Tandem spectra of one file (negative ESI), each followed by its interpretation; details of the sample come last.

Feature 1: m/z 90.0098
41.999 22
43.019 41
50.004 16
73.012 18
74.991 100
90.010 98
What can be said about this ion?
Unassigned. It comes off at 459 s. Collision energy 30.

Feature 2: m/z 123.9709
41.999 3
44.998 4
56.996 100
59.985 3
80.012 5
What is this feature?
No annotation. It comes off at 459 s. Collision energy 30.

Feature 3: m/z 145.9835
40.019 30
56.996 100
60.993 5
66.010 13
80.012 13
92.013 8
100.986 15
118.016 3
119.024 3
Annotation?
Unknown. It comes off at 460 s. Collision energy 30.

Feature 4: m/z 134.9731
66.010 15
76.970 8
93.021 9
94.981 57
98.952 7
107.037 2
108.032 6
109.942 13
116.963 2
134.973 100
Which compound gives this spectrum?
No annotation. It comes off at 460 s. Collision energy 30.

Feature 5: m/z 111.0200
41.015 26
41.999 100 CNO- (loss of C3H3NO)
56.949 8
68.002 13 C2N2O-•
68.026 18
81.028 9
111.020 94 C4H3N2O2- precursor
Best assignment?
Likely formula C4H4N2O2 ([M-H]-, ion C4H3N2O2-). Confidence 0.95. It comes off at 461 s. Collision energy 30.
Chance of each structure for C4H4N2O2 [M-H]-: 22% Uracil, O=c1cc[nH]c(=O)[nH]1; 8% 5-methylimidazole-2,4-dione, CC1=NC(=O)NC1=O; 70% not listed

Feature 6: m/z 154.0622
41.068 2
41.999 7 CNO- (loss of C5H8N2O)
44.998 2
55.067 2
72.009 6 C2H2NO2- (loss of C4H6N2)
78.959 5
81.046 5 C4H5N2- (loss of C2H3NO2)
82.030 3
93.046 25 C5H5N2- (loss of CH3NO2)
94.995 9
108.057 5 C5H6N3- (loss of CH2O2)
109.041 3 C5H5N2O- (loss of CH3NO)
110.061 3
110.072 9 C5H8N3- (loss of CO2)
111.020 2
112.041 4
112.052 3
114.056 5
136.051 9 C6H6N3O- (loss of H2O)
136.938 3
137.036 28 C6H5N2O2- (loss of NH3)
154.062 100 C6H8N3O2- precursor
Which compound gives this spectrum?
Formula C6H9N3O2, ion [M-H]-. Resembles histidine (NC(Cc1cnc[nH]1)C(=O)O) but not peak for peak; possibly an isomer. Compound class: Carboxylic acids and derivatives. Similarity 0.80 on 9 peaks. It comes off at 462 s. Collision energy 30.

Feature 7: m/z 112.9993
41.015 41
41.999 100 CNO- (loss of C2HNO2)
44.998 47 CHO2- (loss of C2N2O)
49.905 11
68.002 17 C2N2O-•
68.996 76
72.092 14
85.029 16
112.999 46 C3HN2O3- precursor
What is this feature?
Likely formula C3H2N2O3 ([M-H]-, ion C3HN2O3-). Confidence 0.94. It comes off at 463 s. Collision energy 30.
Chance of each structure for C3H2N2O3 [M-H]-: 20% Parabanic acid, O=C1NC(=O)C(=O)N1; 5% 5-imino-1,3-oxazolidine-2,4-dione, N=C1OC(=O)NC1=O; 75% not listed

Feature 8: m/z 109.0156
41.999 63 CNO- (loss of C2HN3)
43.002 10
66.010 24
66.035 16
109.016 100 C3HN4O- precursor
Best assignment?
Ion formula C3HN4O-; adduct and structure open. Confidence 0.93. It comes off at 464 s. Collision energy 30.

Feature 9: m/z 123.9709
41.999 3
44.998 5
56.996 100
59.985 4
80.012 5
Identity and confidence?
Not annotated. It comes off at 465 s. Collision energy 30.

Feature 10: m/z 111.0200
41.014 15
41.999 64 CNO- (loss of C3H3NO)
55.019 4 C3H3O- (loss of CN2O)
58.030 2
65.999 2
66.035 15
67.030 4 C3H3N2- (loss of CO2)
68.002 13 C2N2O-•
68.014 3 C3H2NO- (loss of HNCO)
68.025 12
69.009 4 C2HN2O- (loss of C2H2O)
83.014 3
111.020 100 C4H3N2O2- precursor
Best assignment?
Likely formula C4H4N2O2 ([M-H]-, ion C4H3N2O2-). Confidence 0.99. It comes off at 466 s. Collision energy 30.
Chance of each structure for C4H4N2O2 [M-H]-: 23% Uracil, O=c1cc[nH]c(=O)[nH]1; 8% 5-methylimidazole-2,4-dione, CC1=NC(=O)NC1=O; 69% not listed

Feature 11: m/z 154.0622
51.000 16
93.046 28 C5H5N2- (loss of CH3NO2)
137.036 21 C6H5N2O2- (loss of NH3)
154.063 100 C6H8N3O2- precursor
Which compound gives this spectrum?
Ion formula C6H8N3O2-; adduct and structure open. Class: Carboxylic acids and derivatives. Confidence 1.00. It comes off at 467 s. Collision energy 30.

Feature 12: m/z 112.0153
41.014 40
41.999 100 CNO- (loss of C2H2N2O)
44.998 23 CHO2- (loss of C2HN3)
68.002 17 C2N2O-•
68.996 25
78.055 8
112.015 61 C3H2N3O2- precursor
Identity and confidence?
Likely formula C3H3N3O2 ([M-H]-, ion C3H2N3O2-). Confidence 0.96. It comes off at 468 s. Collision energy 30.
Chance of each structure for C3H3N3O2 [M-H]-: 38% 2H-1,2,4-triazine-3,5-dione, O=c1cn[nH]c(=O)[nH]1; 5% 2-amino-1H-imidazole-4,5-dione, NC1=NC(=O)C(=O)N1; 57% not listed

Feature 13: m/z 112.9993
41.015 45
41.999 100 CNO- (loss of C2HNO2)
44.998 54 CHO2- (loss of C2N2O)
68.002 23 C2N2O-•
68.996 58
85.030 14
112.999 42 C3HN2O3- precursor
What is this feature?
Likely formula C3H2N2O3 ([M-H]-, ion C3HN2O3-). Confidence 0.94. It comes off at 469 s. Collision energy 30.
Chance of each structure for C3H2N2O3 [M-H]-: 20% Parabanic acid, O=C1NC(=O)C(=O)N1; 5% 5-imino-1,3-oxazolidine-2,4-dione, N=C1OC(=O)NC1=O; 75% not listed

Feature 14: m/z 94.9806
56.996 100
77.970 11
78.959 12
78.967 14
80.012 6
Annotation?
No confident match or formula. It comes off at 469 s. Collision energy 30.

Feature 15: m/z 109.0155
41.999 63 CNO- (loss of C2HN3)
66.010 35
90.967 11
109.016 100 C3HN4O- precursor
Identity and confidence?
Ion formula C3HN4O-; adduct and structure open. Confidence 0.96. It comes off at 469 s. Collision energy 30.

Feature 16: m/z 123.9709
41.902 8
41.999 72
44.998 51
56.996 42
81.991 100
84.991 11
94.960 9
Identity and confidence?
Unknown. It comes off at 470 s. Collision energy 30.

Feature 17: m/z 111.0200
41.014 15
41.998 81 CNO- (loss of C3H3NO)
55.019 3
65.999 3
66.035 14
68.002 13 C2N2O-•
68.014 4 C3H2NO- (loss of HNCO)
68.025 13
69.009 4 C2HN2O- (loss of C2H2O)
83.014 3
111.020 100 C4H3N2O2- precursor
Which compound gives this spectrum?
Likely formula C4H4N2O2 ([M-H]-, ion C4H3N2O2-). Confidence 0.99. It comes off at 472 s. Collision energy 30.
Chance of each structure for C4H4N2O2 [M-H]-: 23% Uracil, O=c1cc[nH]c(=O)[nH]1; 8% 5-methylimidazole-2,4-dione, CC1=NC(=O)NC1=O; 69% not listed

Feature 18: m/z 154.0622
93.046 34 C5H5N2- (loss of CH3NO2)
97.938 17
110.072 19 C5H8N3- (loss of CO2)
137.035 19 C6H5N2O2- (loss of NH3)
154.063 100 C6H8N3O2- precursor
What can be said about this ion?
Ion formula C6H8N3O2-; adduct and structure open. Class: Carboxylic acids and derivatives. Confidence 1.00. It comes off at 472 s. Collision energy 30.

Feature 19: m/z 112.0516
41.014 4
41.999 8 CNO- (loss of C3H6N2)
43.967 1
44.998 3
68.002 2 C2N2O-•
68.996 2
69.010 1 C2HN2O- (loss of C2H5N)
85.029 1
112.052 100 C4H6N3O- precursor
Which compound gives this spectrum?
Likely formula C4H7N3O ([M-H]-, ion C4H6N3O-). Confidence 0.90. It comes off at 472 s. Collision energy 30.
Chance of each structure for C4H7N3O [M-H]-: 19% Creatinine, CN1CC(=O)NC1=N; 81% not listed

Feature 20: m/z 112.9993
41.014 56
41.999 100 CNO- (loss of C2HNO2)
44.998 67 CHO2- (loss of C2N2O)
68.001 20 C2N2O-•
68.996 86
85.029 17
112.999 39 C3HN2O3- precursor
Which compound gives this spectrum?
Likely formula C3H2N2O3 ([M-H]-, ion C3HN2O3-). Confidence 0.94. It comes off at 474 s. Collision energy 30.
Chance of each structure for C3H2N2O3 [M-H]-: 20% Parabanic acid, O=C1NC(=O)C(=O)N1; 5% 5-imino-1,3-oxazolidine-2,4-dione, N=C1OC(=O)NC1=O; 75% not listed

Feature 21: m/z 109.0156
41.998 55 CNO- (loss of C2HN3)
66.010 19
66.035 21
109.015 100 C3HN4O- precursor
What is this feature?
Ion formula C3HN4O-; adduct and structure open. Confidence 0.93. It comes off at 475 s. Collision energy 30.

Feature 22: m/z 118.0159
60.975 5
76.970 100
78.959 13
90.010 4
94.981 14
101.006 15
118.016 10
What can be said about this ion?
Not annotated. It comes off at 476 s. Collision energy 30.

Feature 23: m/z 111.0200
41.015 15
41.999 46 CNO- (loss of C3H3NO)
55.019 4 C3H3O- (loss of CN2O)
55.030 2 C2H3N2- (loss of C2O2)
58.030 4
65.999 4 C3NO- (loss of CH3NO)
66.035 13
67.030 4 C3H3N2- (loss of CO2)
68.002 11 C2N2O-•
68.014 6 C3H2NO- (loss of HNCO)
68.025 10
68.050 2
69.009 5 C2HN2O- (loss of C2H2O)
83.014 3
111.020 100 C4H3N2O2- precursor
Which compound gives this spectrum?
Likely formula C4H4N2O2 ([M-H]-, ion C4H3N2O2-). Confidence 0.99. It comes off at 477 s. Collision energy 30.
Chance of each structure for C4H4N2O2 [M-H]-: 23% Uracil, O=c1cc[nH]c(=O)[nH]1; 8% 5-methylimidazole-2,4-dione, CC1=NC(=O)NC1=O; 69% not listed

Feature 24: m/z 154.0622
41.999 4 CNO- (loss of C5H8N2O)
67.030 1 C3H3N2- (loss of C3H5NO2)
72.009 6 C2H2NO2- (loss of C4H6N2)
74.025 1
74.994 1
78.959 2
80.038 2
81.046 4 C4H5N2- (loss of C2H3NO2)
93.046 21 C5H5N2- (loss of CH3NO2)
108.057 5 C5H6N3- (loss of CH2O2)
109.041 3 C5H5N2O- (loss of CH3NO)
110.025 2
110.072 10 C5H8N3- (loss of CO2)
112.041 2
112.052 2
114.056 1
118.041 1
136.051 6 C6H6N3O- (loss of H2O)
136.937 1
137.036 30 C6H5N2O2- (loss of NH3)
138.040 1
154.062 100 C6H8N3O2- precursor
What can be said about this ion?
Neutral formula C6H9N3O2 ([M-H]-); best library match histidine, SMILES NC(Cc1cnc[nH]1)C(=O)O. No standard was run, so an isomer is possible. Belongs to Organic acids and derivatives > Carboxylic acids and derivatives. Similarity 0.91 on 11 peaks. It comes off at 477 s. Collision energy 30.

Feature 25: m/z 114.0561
41.999 13 CNO- (loss of C4H8O)
68.996 5
71.014 5 C3H3O2- (loss of C2H5N)
85.030 6 C4H5O2- (loss of CH3N)
114.056 100 C5H8NO2- precursor
What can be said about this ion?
Ion formula C5H8NO2-; adduct and structure open. Confidence 1.00. It comes off at 477 s. Collision energy 30.

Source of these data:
Mass spectrometer: Thermo Orbitrap Exploris 120
This injection: run type: pooled QC; chromatography: HILIC; ACQUITY UPLC BEH Amide (150 x 2.1 mm, 1.7 μm); material: Tumor cells
Dataset: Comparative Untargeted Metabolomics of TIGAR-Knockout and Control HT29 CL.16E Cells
